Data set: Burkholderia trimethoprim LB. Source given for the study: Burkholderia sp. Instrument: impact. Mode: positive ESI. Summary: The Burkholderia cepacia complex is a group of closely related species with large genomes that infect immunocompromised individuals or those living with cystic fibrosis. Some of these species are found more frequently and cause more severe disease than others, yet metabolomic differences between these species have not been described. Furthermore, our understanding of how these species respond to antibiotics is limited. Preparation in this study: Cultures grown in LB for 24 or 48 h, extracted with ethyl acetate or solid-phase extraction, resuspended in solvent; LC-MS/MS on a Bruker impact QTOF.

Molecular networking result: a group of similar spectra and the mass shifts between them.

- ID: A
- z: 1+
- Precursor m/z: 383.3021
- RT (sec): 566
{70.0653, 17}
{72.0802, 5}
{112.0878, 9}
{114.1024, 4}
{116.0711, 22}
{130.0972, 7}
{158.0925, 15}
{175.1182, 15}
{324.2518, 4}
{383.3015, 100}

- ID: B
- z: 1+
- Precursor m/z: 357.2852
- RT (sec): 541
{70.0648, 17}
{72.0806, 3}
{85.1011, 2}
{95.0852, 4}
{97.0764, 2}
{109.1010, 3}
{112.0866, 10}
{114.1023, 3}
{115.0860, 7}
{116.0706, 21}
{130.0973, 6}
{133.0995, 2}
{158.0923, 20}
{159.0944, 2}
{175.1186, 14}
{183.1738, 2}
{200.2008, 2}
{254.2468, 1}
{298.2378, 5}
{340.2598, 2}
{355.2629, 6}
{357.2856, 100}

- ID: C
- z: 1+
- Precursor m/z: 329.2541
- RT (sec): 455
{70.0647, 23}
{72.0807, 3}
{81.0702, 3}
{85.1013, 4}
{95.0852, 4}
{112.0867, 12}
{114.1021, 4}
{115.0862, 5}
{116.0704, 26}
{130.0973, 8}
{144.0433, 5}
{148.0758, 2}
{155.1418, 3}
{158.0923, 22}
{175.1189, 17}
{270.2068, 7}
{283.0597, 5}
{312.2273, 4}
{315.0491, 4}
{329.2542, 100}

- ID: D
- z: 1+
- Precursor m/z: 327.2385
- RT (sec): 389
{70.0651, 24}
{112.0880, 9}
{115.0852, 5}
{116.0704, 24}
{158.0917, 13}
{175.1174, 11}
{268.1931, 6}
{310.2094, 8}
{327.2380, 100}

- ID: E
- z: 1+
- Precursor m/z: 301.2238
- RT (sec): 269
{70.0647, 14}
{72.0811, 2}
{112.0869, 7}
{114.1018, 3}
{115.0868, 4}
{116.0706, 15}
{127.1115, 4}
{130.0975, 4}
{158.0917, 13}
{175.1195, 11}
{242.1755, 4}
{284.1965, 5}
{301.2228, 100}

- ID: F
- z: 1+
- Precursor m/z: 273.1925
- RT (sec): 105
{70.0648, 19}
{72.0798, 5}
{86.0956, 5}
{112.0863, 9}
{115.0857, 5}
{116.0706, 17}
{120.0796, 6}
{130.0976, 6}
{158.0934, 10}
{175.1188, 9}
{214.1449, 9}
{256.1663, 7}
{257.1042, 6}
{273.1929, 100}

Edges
C vs E: delta m/z 28.0303, +C2H4
C vs D: delta m/z 2.0156, +H2
A vs E: delta m/z 82.0783, +C6H10
E vs F: delta m/z 28.0313, +C2H4
B vs E: delta m/z 56.0614, +C4H8

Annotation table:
C: Main product ions: 116.0704 C5H10NO2+, 70.0647 C4H8N+. Tentative: C10:0 N-Acyl Arginine (C16H32N4O3, [M+H]+), CCCCCCCCCC(=O)NC(CCCN=C(N)N)C(=O)O, or a close isomer.
E: [M+H]+ of C14H28N4O3; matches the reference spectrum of CCCCCCCC(=O)NC(CCCN=C(N)N)C(=O)O.
D: Ion C16H31N4O3+, likely [M+H]+ of C16H30N4O3; structure open.
A: Ion C20H39N4O3+, likely [M+H]+ of C20H38N4O3; structure open. Confidence 0.99.
F: Ion C12H25N4O3+, likely [M+H]+ of C12H24N4O3; structure open.
B: Fragments: 175.1186 C6H15N4O2+, 158.0923 C6H12N3O2+, 116.0706 C5H10NO2+, 115.0860 C5H11N2O+, 112.0866 C5H10N3+, 70.0648 C4H8N+. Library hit: Arg-C12:0; C18H36N4O3; [M+H]+; C(CCN=C(N)N)C(NC(=O)CCCCCCCCCCC)C(=O)O. Branching and double-bond position are not determined by this spectrum.
